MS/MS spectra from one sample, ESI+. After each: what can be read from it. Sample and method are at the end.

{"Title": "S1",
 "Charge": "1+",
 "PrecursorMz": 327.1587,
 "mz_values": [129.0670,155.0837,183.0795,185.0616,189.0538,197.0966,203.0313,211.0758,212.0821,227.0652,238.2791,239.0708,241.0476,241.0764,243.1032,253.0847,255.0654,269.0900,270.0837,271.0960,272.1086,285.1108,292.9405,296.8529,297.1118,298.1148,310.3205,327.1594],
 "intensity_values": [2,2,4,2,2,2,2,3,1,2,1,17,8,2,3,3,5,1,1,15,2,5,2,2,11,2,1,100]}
Ion C20H23O4+, likely [M+H]+ of C20H22O4; structure open. Confidence 0.94. Retention time: 478 s.
Peak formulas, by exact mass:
  327.1594: precursor
  297.1118: C18H17O4+ (loss of C2H6)
  285.1108: C17H17O4+ (loss of C3H6)
  271.0960: C16H15O4+ (loss of C4H8)
  255.0654: C15H11O4+ (loss of C5H12)
  253.0847: C16H13O3+ (loss of C4H10O)
  243.1032: C15H15O3+ (loss of C5H8O)
  241.0476: C14H9O4+ (loss of C6H14)
  239.0708: C15H11O3+ (loss of C5H12O)
  211.0758: C14H11O2+
  197.0966: C14H13O+
  189.0538: C11H9O3+
  183.0795: C13H11O+
Ranked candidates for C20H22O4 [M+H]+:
  Dentatin, C=CC(C)(C)c1c2c(c(OC)c3ccc(=O)oc13)C=CC(C)(C)O2: 0.22
  C=CC(C)(C)c1c(OC)c2c(c3ccc(=O)oc13)OC(C)(C)C=C2: 0.17
  something else: 0.61

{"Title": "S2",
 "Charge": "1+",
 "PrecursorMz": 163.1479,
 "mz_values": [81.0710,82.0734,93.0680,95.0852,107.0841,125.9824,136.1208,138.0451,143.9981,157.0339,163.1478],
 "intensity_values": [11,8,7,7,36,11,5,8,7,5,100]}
Ion formula C12H19+; adduct and structure open. Confidence 0.93. Retention time: 483 s.
Peak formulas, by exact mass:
  163.1478: precursor
  107.0841: C8H11+ (loss of C4H8)
  95.0852: C7H11+ (loss of C5H8)
  81.0710: C6H9+ (loss of C6H10)

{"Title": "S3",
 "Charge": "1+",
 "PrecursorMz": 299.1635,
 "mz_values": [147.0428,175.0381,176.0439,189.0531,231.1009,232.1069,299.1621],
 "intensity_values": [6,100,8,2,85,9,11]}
Ion C19H23O3+, likely [M+H]+ of C19H22O3; structure open. Class: Coumarins and derivatives. Confidence 0.96. Retention time: 489 s.
Peak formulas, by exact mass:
  299.1621: precursor
  231.1009: C14H15O3+ (loss of C5H8)
  175.0381: C10H7O3+
  147.0428: C9H7O2+
Ranked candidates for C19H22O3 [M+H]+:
  8-(3',3'-dimethylallyl)-7-(3',3'-dimethylallyloxy)coumarin, CC(C)=CCOc1ccc2ccc(=O)oc2c1CC=C(C)C: 0.31
  7-(3-methylbut-2-enoxy)-6-(3-methylbut-2-enyl)chromen-2-one, CC(C)=CCOc1cc2oc(=O)ccc2cc1CC=C(C)C: 0.04
  something else: 0.65

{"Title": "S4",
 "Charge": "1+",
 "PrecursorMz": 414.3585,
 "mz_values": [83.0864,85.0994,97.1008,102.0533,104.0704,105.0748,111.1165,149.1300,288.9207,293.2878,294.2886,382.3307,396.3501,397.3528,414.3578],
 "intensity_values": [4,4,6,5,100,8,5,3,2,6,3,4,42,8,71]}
Ion formula C24H48NO4+; adduct and structure open. Class: Carboxylic acids and derivatives. Confidence 1.00. Retention time: 586 s.
Peak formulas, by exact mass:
  414.3578: precursor
  396.3501: C24H46NO3+ (loss of H2O)
  111.1165: C8H15+
  104.0704: C4H10NO2+
  97.1008: C7H13+

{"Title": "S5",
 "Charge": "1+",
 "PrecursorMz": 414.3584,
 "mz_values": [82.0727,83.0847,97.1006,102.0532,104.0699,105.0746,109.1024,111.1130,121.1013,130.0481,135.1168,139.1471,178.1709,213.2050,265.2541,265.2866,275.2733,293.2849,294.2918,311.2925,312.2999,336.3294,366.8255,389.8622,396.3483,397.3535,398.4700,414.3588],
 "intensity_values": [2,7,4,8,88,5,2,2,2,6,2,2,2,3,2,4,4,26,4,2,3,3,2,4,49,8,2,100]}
Ion formula C24H48NO4+; adduct and structure open. Class: Carboxylic acids and derivatives. Confidence 1.00. Retention time: 587 s.
Peak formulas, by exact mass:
  414.3588: precursor
  396.3483: C24H46NO3+ (loss of H2O)
  293.2849: C20H37O+
  265.2866: C19H37+
  104.0699: C4H10NO2+
  97.1006: C7H13+
  83.0847: C6H11+

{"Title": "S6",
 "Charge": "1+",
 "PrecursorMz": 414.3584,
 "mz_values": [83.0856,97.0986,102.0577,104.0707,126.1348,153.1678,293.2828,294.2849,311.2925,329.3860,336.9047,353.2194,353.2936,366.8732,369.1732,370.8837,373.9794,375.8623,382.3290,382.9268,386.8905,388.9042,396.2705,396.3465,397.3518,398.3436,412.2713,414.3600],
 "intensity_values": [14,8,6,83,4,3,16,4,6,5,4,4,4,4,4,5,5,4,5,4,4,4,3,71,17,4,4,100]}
Ion formula C24H48NO4+; adduct and structure open. Class: Carboxylic acids and derivatives. Confidence 1.00. Retention time: 588 s.
Peak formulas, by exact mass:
  414.3600: precursor
  396.3465: C24H46NO3+ (loss of H2O)
  382.3290: C23H44NO3+ (loss of CH4O)
  311.2925: C20H39O2+
  293.2828: C20H37O+
  104.0707: C4H10NO2+
  83.0856: C6H11+

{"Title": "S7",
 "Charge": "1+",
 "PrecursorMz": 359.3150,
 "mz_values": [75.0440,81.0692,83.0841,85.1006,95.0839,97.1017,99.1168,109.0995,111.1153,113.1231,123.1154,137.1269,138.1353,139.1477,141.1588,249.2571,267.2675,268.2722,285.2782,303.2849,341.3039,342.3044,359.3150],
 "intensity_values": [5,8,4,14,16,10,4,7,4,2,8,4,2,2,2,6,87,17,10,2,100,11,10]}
Ion formula C21H43O4+; adduct and structure open. Class: Glycerolipids. Confidence 1.00. Retention time: 625 s.
Peak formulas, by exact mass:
  359.3150: precursor
  341.3039: C21H41O3+ (loss of H2O)
  285.2782: C18H37O2+ (loss of C3H6O2)
  267.2675: C18H35O+ (loss of C3H8O3)
  249.2571: C18H33+
  123.1154: C9H15+
  97.1017: C7H13+
  85.1006: C6H13+
  83.0841: C6H11+
  81.0692: C6H9+
  75.0440: C3H7O2+

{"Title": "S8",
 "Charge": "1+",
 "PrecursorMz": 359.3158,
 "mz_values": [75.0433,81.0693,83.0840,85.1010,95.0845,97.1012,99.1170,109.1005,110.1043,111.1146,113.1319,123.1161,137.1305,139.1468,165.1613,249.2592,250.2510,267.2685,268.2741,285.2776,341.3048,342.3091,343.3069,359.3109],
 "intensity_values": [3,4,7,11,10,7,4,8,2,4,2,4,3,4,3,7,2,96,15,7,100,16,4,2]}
Ion formula C21H43O4+; adduct and structure open. Class: Glycerolipids. Confidence 1.00. Retention time: 626 s.
Peak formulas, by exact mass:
  359.3109: precursor
  341.3048: C21H41O3+ (loss of H2O)
  285.2776: C18H37O2+ (loss of C3H6O2)
  267.2685: C18H35O+ (loss of C3H8O3)
  249.2592: C18H33+
  123.1161: C9H15+
  109.1005: C8H13+
  97.1012: C7H13+
  95.0845: C7H11+
  85.1010: C6H13+
  83.0840: C6H11+

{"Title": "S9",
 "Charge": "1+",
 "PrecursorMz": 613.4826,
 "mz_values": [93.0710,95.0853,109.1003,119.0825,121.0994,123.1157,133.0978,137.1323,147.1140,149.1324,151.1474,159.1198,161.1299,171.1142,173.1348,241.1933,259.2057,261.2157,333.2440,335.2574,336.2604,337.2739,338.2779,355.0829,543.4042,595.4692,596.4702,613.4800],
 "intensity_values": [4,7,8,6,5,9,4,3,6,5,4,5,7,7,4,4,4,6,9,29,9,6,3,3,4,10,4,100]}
Ion C39H65O5+, likely [M+H]+ of C39H64O5; structure open. Class: Glycerolipids. Confidence 0.93. Retention time: 670 s.
Peak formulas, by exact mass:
  613.4800: precursor
  595.4692: C39H63O4+ (loss of H2O)
  543.4042: C34H55O5+ (loss of C5H10)
  337.2739: C21H37O3+
  335.2574: C21H35O3+
  333.2440: C21H33O3+
  259.2057: C18H27O+
  241.1933: C18H25+
  151.1474: C11H19+
  149.1324: C11H17+
  137.1323: C10H17+
  123.1157: C9H15+
  109.1003: C8H13+
  95.0853: C7H11+
  93.0710: C7H9+

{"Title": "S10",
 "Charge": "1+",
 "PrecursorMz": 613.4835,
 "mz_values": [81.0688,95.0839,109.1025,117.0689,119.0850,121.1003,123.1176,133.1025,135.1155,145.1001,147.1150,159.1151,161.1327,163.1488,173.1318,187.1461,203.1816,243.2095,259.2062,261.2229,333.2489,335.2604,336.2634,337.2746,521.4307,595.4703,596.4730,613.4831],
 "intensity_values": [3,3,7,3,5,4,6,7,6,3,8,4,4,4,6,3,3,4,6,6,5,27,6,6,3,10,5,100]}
Ion C39H65O5+, likely [M+H]+ of C39H64O5; structure open. Class: Glycerolipids. Confidence 0.92. Retention time: 671 s.
Peak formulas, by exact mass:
  613.4831: precursor
  595.4703: C39H63O4+ (loss of H2O)
  521.4307: C36H57O2+ (loss of C3H8O3)
  337.2746: C21H37O3+
  335.2604: C21H35O3+
  261.2229: C18H29O+
  259.2062: C18H27O+
  243.2095: C18H27+
  173.1318: C13H17+
  163.1488: C12H19+
  161.1327: C12H17+
  159.1151: C12H15+
  145.1001: C11H13+
  135.1155: C10H15+
  123.1176: C9H15+
  121.1003: C9H13+
  119.0850: C9H11+
  117.0689: C9H9+
  95.0839: C7H11+
  81.0688: C6H9+

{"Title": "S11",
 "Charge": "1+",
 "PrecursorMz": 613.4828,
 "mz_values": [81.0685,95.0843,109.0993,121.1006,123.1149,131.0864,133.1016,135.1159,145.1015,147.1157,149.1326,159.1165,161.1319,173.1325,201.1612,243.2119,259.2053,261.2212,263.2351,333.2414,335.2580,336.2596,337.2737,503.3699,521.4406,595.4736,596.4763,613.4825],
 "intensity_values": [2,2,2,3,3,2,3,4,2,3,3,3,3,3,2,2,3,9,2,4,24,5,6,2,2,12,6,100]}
Ion formula C39H65O5+; adduct and structure open. Class: Glycerolipids. Confidence 1.00. Retention time: 672 s.
Peak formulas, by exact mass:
  613.4825: precursor
  595.4736: C39H63O4+ (loss of H2O)
  503.3699: C31H51O5+
  337.2737: C21H37O3+
  335.2580: C21H35O3+
  333.2414: C21H33O3+
  263.2351: C18H31O+
  261.2212: C18H29O+
  259.2053: C18H27O+
  243.2119: C18H27+
  173.1325: C13H17+
  161.1319: C12H17+
  159.1165: C12H15+
  149.1326: C11H17+
  147.1157: C11H15+
  145.1015: C11H13+
  135.1159: C10H15+
  133.1016: C10H13+
  131.0864: C10H11+
  121.1006: C9H13+
  95.0843: C7H11+
  81.0685: C6H9+

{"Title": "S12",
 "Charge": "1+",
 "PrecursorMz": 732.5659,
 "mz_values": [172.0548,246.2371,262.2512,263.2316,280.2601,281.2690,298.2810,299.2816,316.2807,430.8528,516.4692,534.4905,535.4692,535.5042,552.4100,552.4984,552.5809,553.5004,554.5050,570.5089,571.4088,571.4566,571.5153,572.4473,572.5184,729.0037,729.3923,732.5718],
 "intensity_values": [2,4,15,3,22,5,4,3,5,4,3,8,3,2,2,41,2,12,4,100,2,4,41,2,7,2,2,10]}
Ion C40H78NO10+, likely [M+H]+ of C40H77NO10; structure open. Class: Sphingolipids. Confidence 0.97. Retention time: 676 s.
Peak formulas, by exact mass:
  571.4566: C33H63O7+
  570.5089: C34H68NO5+
  552.4984: C34H66NO4+
  534.4905: C34H64NO3+
  262.2512: C18H32N+

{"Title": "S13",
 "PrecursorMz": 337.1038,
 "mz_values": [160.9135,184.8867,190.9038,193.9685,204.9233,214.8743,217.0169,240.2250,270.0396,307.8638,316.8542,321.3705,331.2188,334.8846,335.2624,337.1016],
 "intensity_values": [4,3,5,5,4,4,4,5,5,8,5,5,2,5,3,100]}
Unknown. Retention time: 694 s.

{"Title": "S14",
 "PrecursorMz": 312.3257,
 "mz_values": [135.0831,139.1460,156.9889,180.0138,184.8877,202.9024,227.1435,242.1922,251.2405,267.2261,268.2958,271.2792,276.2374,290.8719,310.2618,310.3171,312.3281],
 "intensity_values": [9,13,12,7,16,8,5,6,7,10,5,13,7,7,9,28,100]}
No annotation. Retention time: 745 s.

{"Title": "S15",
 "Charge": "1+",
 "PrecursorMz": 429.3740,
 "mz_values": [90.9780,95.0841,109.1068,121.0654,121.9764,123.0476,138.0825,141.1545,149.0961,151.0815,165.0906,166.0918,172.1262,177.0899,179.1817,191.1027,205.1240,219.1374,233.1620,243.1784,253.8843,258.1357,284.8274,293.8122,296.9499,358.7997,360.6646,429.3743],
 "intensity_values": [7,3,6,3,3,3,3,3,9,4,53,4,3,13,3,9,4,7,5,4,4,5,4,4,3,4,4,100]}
Ion formula C29H49O2+; adduct and structure open. Confidence 0.93. Retention time: 754 s.
Peak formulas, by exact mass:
  429.3743: precursor
  219.1374: C14H19O2+
  177.0899: C11H13O2+
  165.0906: C10H13O2+
  149.0961: C10H13O+
  121.0654: C8H9O+
  95.0841: C7H11+

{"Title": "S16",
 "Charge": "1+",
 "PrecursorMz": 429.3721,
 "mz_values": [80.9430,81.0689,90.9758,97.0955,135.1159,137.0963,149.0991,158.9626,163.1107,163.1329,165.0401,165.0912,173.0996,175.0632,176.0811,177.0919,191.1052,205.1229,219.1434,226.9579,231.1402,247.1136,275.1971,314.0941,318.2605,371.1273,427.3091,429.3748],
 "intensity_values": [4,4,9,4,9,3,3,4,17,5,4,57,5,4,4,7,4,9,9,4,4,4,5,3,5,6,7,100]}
Ion formula C29H49O2+; adduct and structure open. Confidence 0.97. Retention time: 755 s.
Peak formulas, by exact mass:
  429.3748: precursor
  205.1229: C13H17O2+
  191.1052: C12H15O2+
  177.0919: C11H13O2+
  165.0912: C10H13O2+
  163.1107: C11H15O+
  137.0963: C9H13O+
  135.1159: C10H15+
  81.0689: C6H9+

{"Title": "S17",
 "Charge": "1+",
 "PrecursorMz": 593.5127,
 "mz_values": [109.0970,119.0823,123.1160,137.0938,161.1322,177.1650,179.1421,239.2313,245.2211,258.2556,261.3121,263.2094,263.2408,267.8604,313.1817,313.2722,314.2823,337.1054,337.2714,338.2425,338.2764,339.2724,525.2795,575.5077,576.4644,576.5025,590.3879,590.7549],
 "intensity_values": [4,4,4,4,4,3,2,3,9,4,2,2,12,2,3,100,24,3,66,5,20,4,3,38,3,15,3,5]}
Ion C37H69O5+, likely [M+H]+ of C37H68O5; structure open. Class: Glycerolipids. Confidence 0.96. Retention time: 758 s.
Peak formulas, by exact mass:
  575.5077: C37H67O4+ (loss of H2O)
  337.2714: C21H37O3+
  313.2722: C19H37O3+

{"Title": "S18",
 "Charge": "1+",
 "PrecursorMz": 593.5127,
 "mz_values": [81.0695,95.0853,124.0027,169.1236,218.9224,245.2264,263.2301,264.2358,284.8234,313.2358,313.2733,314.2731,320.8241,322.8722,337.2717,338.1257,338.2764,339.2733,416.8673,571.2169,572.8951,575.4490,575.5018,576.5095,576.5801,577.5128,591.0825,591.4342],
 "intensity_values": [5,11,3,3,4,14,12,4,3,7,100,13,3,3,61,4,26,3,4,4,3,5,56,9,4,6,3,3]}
Ion C37H69O5+, likely [M+H]+ of C37H68O5; structure open. Class: Glycerolipids. Confidence 0.96. Retention time: 760 s.
Peak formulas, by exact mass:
  575.5018: C37H67O4+ (loss of H2O)
  337.2717: C21H37O3+
  313.2733: C19H37O3+
  313.2358: C18H33O4+
  245.2264: C18H29+
  95.0853: C7H11+
  81.0695: C6H9+

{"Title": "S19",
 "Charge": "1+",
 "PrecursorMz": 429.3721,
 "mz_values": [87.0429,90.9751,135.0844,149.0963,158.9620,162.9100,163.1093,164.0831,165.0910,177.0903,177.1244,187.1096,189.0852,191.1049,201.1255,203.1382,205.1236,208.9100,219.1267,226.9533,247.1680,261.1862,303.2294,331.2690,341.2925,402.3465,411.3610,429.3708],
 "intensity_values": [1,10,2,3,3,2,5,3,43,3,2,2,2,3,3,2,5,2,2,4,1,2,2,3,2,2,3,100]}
Ion formula C29H49O2+; adduct and structure open. Confidence 0.99. Retention time: 804 s.
Peak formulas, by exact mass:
  429.3708: precursor
  411.3610: C29H47O+ (loss of H2O)
  261.1862: C17H25O2+
  205.1236: C13H17O2+
  201.1255: C14H17O+
  191.1049: C12H15O2+
  177.0903: C11H13O2+
  165.0910: C10H13O2+
  149.0963: C10H13O+

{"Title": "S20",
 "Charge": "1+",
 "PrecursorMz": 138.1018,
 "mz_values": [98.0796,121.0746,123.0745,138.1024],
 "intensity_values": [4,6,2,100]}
Ion C7H12N3+, likely [M+H]+ of C7H11N3; structure open. Confidence 0.91. Retention time: 876 s.
Peak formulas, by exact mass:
  138.1024: precursor
  121.0746: C7H9N2+ (loss of NH3)
Ranked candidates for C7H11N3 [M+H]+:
  4-imino-5-methyl-3,5-dihydroazepin-2-amine, CC1C=CN=C(N)CC1=N: 0.28
  5-imino-4-methylcyclohexa-1,3-diene-1,2-diamine, CC1=CC(N)=C(N)CC1=N: 0.07
  4-iminocyclohexene-1-carboximidamide, N=C1CC=C(C(=N)N)CC1: 0.06
  something else: 0.59

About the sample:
Organism or sample type: Citrus sinensis
Instrument: maXis 4G
Preparation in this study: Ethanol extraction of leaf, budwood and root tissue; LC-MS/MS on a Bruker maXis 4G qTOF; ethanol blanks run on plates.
Sample: health: Sick; disease rating: 5; setting: orchard grove; extract: ethanol; genotype: rootstock Swingle; strain: Hamlin scion; material: Leaf
Data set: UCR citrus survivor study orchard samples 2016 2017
